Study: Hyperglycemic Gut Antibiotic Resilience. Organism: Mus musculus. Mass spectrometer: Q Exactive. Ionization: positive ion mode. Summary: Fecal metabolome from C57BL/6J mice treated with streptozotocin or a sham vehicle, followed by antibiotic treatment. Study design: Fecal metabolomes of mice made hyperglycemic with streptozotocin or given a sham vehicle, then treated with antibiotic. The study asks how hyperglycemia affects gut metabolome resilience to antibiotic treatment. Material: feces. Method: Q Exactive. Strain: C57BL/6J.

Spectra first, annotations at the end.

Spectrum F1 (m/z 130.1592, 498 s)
57.0700(8.9) [C4H9+]  74.0963(10.2) [C4H12N+]  86.0964(2.1)  88.1119(57.3) [C5H14N+]  130.1588(100.0) [C8H20N+ (precursor)]
Spectrum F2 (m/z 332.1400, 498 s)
63.0302(4.9)  91.0541(7.2) [C7H7+]  183.9873(5.9)  203.0627(7.3)  226.1016(6.7) [C15H13FN+]  231.0559(24.7) [C12H8FN2O2+]  245.1082(13.6)  288.1498(19.2) [C16H19FN3O+]  332.1391(100.0) [C17H19FN3O3+ (precursor)]
Spectrum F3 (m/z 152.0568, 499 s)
58.0653(4.0)  59.0731(3.7)  88.0039(2.5)  104.9097(2.2)  107.9544(2.5)  109.0507(2.7) [C4H5N4+]  110.0348(14.0) [C4H4N3O+]  128.0453(4.1)  134.0602(4.3)  135.0300(16.1) [C5H3N4O+]  140.9765(2.5)  152.0566(100.0) [C5H6N5O+ (precursor)]
Spectrum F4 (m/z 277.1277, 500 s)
65.0926(2.8)  68.9970(4.8) [C3HO2+]  105.0180(10.5) [C3H5O4+]  129.0181(12.4) [C5H5O4+]  133.0495(28.4) [C5H9O4+]  139.0031(5.9)  157.0493(100.0) [C7H9O4+]  184.8590(3.7)  203.0919(8.0) [C9H15O5+]  229.8080(4.3)
Spectrum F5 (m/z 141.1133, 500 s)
56.9424(2.8)  58.0653(8.7) [C3H8N+]  70.0651(2.4)  71.0604(5.1) [C3H7N2+]  72.0807(2.9)  83.0857(2.8)  85.0760(33.9) [C4H9N2+]  98.0712(21.7) [C4H8N3+]  100.0755(4.0)  100.1122(4.2)  112.0869(81.4) [C5H10N3+]  116.9717(10.9)  118.9676(3.1)  141.1134(100.0) [C6H13N4+ (precursor)]
Spectrum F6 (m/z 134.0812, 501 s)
51.9404(6.1)  56.0496(19.1) [C3H6N+]  57.0337(27.3) [C3H5O+]  86.0601(19.2) [C4H8NO+]  104.0707(11.6) [C4H10NO2+]  116.0702(26.7) [C5H10NO2+]  134.0810(100.0) [C5H12NO3+ (precursor)]
Spectrum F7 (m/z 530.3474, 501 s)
55.0545(3.4)  57.0337(3.7)  57.0701(9.9) [C4H9+]  67.0542(2.0)  69.0335(3.7)  69.0699(4.5) [C5H9+]  71.0491(2.3)  79.0541(4.1) [C6H7+]  81.0698(4.6) [C6H9+]  83.0491(2.3)  83.0855(2.2)  85.0284(3.4)  85.0648(12.1) [C5H9O+]  91.0542(17.3) [C7H7+]  93.0699(2.8)  105.0700(4.4) [C8H9+]  109.0647(3.3)  111.0803(8.6) [C7H11O+]  127.0753(6.4) [C7H11O2+]  133.1011(100.0) [C10H13+]  147.0801(3.9)  149.0961(20.8) [C10H13O+]  153.0911(6.0) [C9H13O2+]  171.1015(14.9) [C9H15O3+]  189.1120(22.1) [C9H17O4+]  337.1998(4.4) [C19H29O5+]  485.2886(5.9) [C29H41O6+]
Spectrum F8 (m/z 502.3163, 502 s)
55.0545(3.6)  57.0337(4.9)  57.0700(10.9)  67.0544(4.0)  69.0334(4.0)  69.0698(4.5)  73.0282(2.0)  79.0542(6.3) [C6H7+]  81.0698(7.0)  83.0490(2.1)  83.0853(2.8)  85.0284(4.6)  85.0647(9.9) [C5H9O+]  91.0542(20.1) [C7H7+]  93.0697(2.5)  105.0698(4.2) [C8H9+]  109.0648(4.4) [C7H9O+]  111.0804(8.9)  127.0754(7.3)  133.1012(100.0) [C10H13+]  147.0800(3.9) [C10H11O+]  149.0961(25.2) [C10H13O+]  153.0908(6.5) [C9H13O2+]  171.1014(13.6) [C9H15O3+]  189.1120(18.9) [C9H17O4+]  337.2000(3.5)
Spectrum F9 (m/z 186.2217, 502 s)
57.0677(1.6)  57.0701(10.1) [C4H9+]  74.0964(5.4) [C4H12N+]  75.9514(1.7)  90.0966(1.7)  116.9515(3.0)  116.9712(2.7)  118.9674(5.6)  121.9662(6.7)  130.1591(17.3) [C8H20N+]  186.2216(100.0) [C12H28N+ (precursor)]
Spectrum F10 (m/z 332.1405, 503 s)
65.0346(6.9)  93.0977(6.3)  115.0765(6.6)  203.8525(8.0)  231.0558(23.6) [C12H8FN2O2+]  245.1078(21.2)  288.1505(20.2) [C16H19FN3O+]  332.1403(100.0) [C17H19FN3O3+ (precursor)]
Spectrum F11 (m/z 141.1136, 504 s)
58.0654(9.5) [C3H8N+]  71.0603(7.6) [C3H7N2+]  82.0189(2.0)  85.0760(32.6) [C4H9N2+]  98.0711(15.7) [C4H8N3+]  100.0755(2.3)  112.0869(81.5) [C5H10N3+]  114.9563(2.8)  116.9718(10.6)  118.9674(5.3)  141.1134(100.0) [C6H13N4+ (precursor)]
Spectrum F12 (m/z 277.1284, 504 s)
68.9971(6.4) [C3HO2+]  89.0807(3.9)  105.0183(6.5) [C3H5O4+]  115.0389(7.7) [C5H7O3+]  122.0223(3.8)  129.0184(18.7) [C5H5O4+]  133.0495(29.8) [C5H9O4+]  139.0027(10.0)  142.9927(4.0)  157.0495(100.0) [C7H9O4+]  195.2276(4.3)  203.0904(5.7) [C9H15O5+]
Spectrum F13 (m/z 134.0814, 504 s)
56.0497(15.6) [C3H6N+]  57.0336(18.7) [C3H5O+]  86.0600(22.6) [C4H8NO+]  88.9028(7.0)  92.0575(5.3)  104.0709(13.7) [C4H10NO2+]  116.0704(26.1) [C5H10NO2+]  134.0811(100.0) [C5H12NO3+ (precursor)]
Spectrum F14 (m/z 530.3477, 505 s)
55.0545(3.8)  57.0337(4.0)  57.0701(9.2) [C4H9+]  67.0543(2.0)  69.0335(3.5)  69.0699(5.5) [C5H9+]  79.0542(3.9)  81.0699(4.7) [C6H9+]  83.0491(2.5)  83.0854(2.2)  85.0283(4.4) [C4H5O2+]  85.0648(11.3) [C5H9O+]  91.0542(16.9) [C7H7+]  93.0698(2.8)  105.0699(4.1) [C8H9+]  109.0648(3.4)  111.0804(8.1) [C7H11O+]  127.0754(6.7) [C7H11O2+]  133.1012(100.0) [C10H13+]  147.0806(3.6)  149.0961(22.1) [C10H13O+]  153.0910(8.1) [C9H13O2+]  171.1015(18.5) [C9H15O3+]  189.1121(23.3) [C9H17O4+]  337.2006(4.7) [C19H29O5+]  485.2897(6.6) [C29H41O6+]
Spectrum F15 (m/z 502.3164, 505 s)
55.0545(4.3)  57.0337(4.3)  57.0701(10.2)  67.0543(2.8)  69.0335(5.0)  69.0699(6.0)  71.0492(2.6)  73.0284(2.4)  79.0542(6.6) [C6H7+]  81.0699(7.3)  83.0493(3.0)  83.0853(2.6)  85.0285(5.2)  85.0647(11.5) [C5H9O+]  91.0542(22.2) [C7H7+]  93.0699(3.2)  105.0699(4.8) [C8H9+]  109.0649(4.6) [C7H9O+]  111.0804(8.7)  125.0960(2.9)  127.0754(7.1)  133.1012(100.0) [C10H13+]  147.0806(4.1) [C10H11O+]  149.0961(29.2) [C10H13O+]  153.0909(7.5) [C9H13O2+]  171.1015(16.2) [C9H15O3+]  189.1120(16.0) [C9H17O4+]  337.2003(3.3)
Spectrum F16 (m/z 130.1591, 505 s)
57.0701(8.7) [C4H9+]  74.0964(10.0) [C4H12N+]  86.0965(2.4) [C5H12N+]  88.1120(57.4) [C5H14N+]  130.1590(100.0) [C8H20N+ (precursor)]
Spectrum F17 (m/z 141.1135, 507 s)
58.0652(6.5) [C3H8N+]  59.9306(2.2)  67.0749(2.3)  70.0651(2.5)  71.0604(6.3) [C3H7N2+]  83.0857(2.5)  85.0760(39.6) [C4H9N2+]  98.0713(22.4) [C4H8N3+]  100.1118(4.7)  112.0869(77.9) [C5H10N3+]  116.9719(7.8)  118.9676(4.8)  141.1134(100.0) [C6H13N4+ (precursor)]
Spectrum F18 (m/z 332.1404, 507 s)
51.9714(5.4)  54.9215(5.3)  73.9323(6.9)  75.9741(7.1)  88.0556(7.1) [C4H7FN+]  109.0618(6.8)  198.2409(6.9)  203.1276(9.4)  205.1340(7.2) [C12H17N2O+]  231.0560(21.5) [C12H8FN2O2+]  245.1087(18.2) [C14H14FN2O+]  288.1509(23.1) [C16H19FN3O+]  328.7484(7.3)  332.1402(100.0) [C17H19FN3O3+ (precursor)]

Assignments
F1 (130.1592): Ion formula C8H20N+; adduct and structure open. Confidence 1.00.
F2 (332.1400): Likely formula C17H18FN3O3 ([M+H]+, ion C17H19FN3O3+). Class: Quinolines and derivatives.
F3 (152.0568): Ion formula C5H6N5O+; adduct and structure open. Class: Imidazopyrimidines. Confidence 1.00.
F4 (277.1277): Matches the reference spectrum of Triethyl citrate. Formula C12H20O7, ion [M+H]+, structure CCOC(=O)CC(O)(CC(=O)OCC)C(=O)OCC. No standard was run, so an isomer is possible. Compound class: Organic acids and derivatives > Carboxylic acids and derivatives.
F5 (141.1133): [M+H]+, C6H12N4, C1N2CN3CN1CN(C2)C3, Methenamine [level 2]. Compound class: Organoheterocyclic compounds / Triazinanes.
F6 (134.0812): Likely formula C5H11NO3 ([M+H]+, ion C5H12NO3+). Confidence 0.94.
Chance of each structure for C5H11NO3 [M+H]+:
- [4-(hydroxymethyl)-1,3-oxazolidin-4-yl]methanol, OCC1(CO)COCN1 (30%)
- 6-amino-1,3-dioxepan-5-ol, NC1COCOCC1O (5%)
- none of these (65%)
F7 (530.3474): Likely formula C31H44O6 ([M+NH4]+, ion C31H48NO6+). Class: Benzene and substituted derivatives. Confidence 0.90.
F8 (502.3163): [M+NH4]+ of C29H40O6; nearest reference CCCc1ccc(C2OC(C(O)CO)C3OC(c4ccc(CCC)cc4)OC(CCC)C3O2)cc1, or a close isomer.
F9 (186.2217): Ion formula C12H28N+; adduct and structure open. Class: Organonitrogen compounds.
F10 (332.1405): Likely formula C17H18FN3O3 ([M+H]+, ion C17H19FN3O3+).
F11 (141.1136): Neutral formula C6H12N4 ([M+H]+); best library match Methenamine, SMILES C1N2CN3CN(C2)CN1C3. No standard was run, so an isomer is possible. Compound class: Triazinanes.
F12 (277.1284): Level 2: Triethyl citrate | C12H20O7 | [M+H]+ | CCOC(=O)CC(O)(CC(=O)OCC)C(=O)OCC. Class: Organic acids and derivatives / Carboxylic acids and derivatives.
F13 (134.0814): Likely formula C5H11NO3 ([M+H]+, ion C5H12NO3+).
Chance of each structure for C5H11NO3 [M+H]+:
- [4-(hydroxymethyl)-1,3-oxazolidin-4-yl]methanol, OCC1(CO)COCN1 (30%)
- 6-amino-1,3-dioxepan-5-ol, NC1COCOCC1O (5%)
- none of these (65%)
F14 (530.3477): Likely formula C31H44O6 ([M+NH4]+, ion C31H48NO6+). Class: Benzene and substituted derivatives.
F15 (502.3164): [M+NH4]+ of C29H40O6; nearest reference CCCc1ccc(C2OC(C(O)CO)C3OC(c4ccc(CCC)cc4)OC(CCC)C3O2)cc1, or a close isomer.
F16 (130.1591): Ion formula C8H20N+; adduct and structure open. Class: Organonitrogen compounds. May be an in-source fragment. Confidence 1.00.
F17 (141.1135): Putatively Methenamine (C6H12N4, [M+H]+): C1N2CN3CN1CN(C2)C3. Belongs to Organoheterocyclic compounds > Triazinanes.
F18 (332.1404): Likely formula C17H18FN3O3 ([M+H]+, ion C17H19FN3O3+). Class: Quinolines and derivatives. Confidence 1.00.
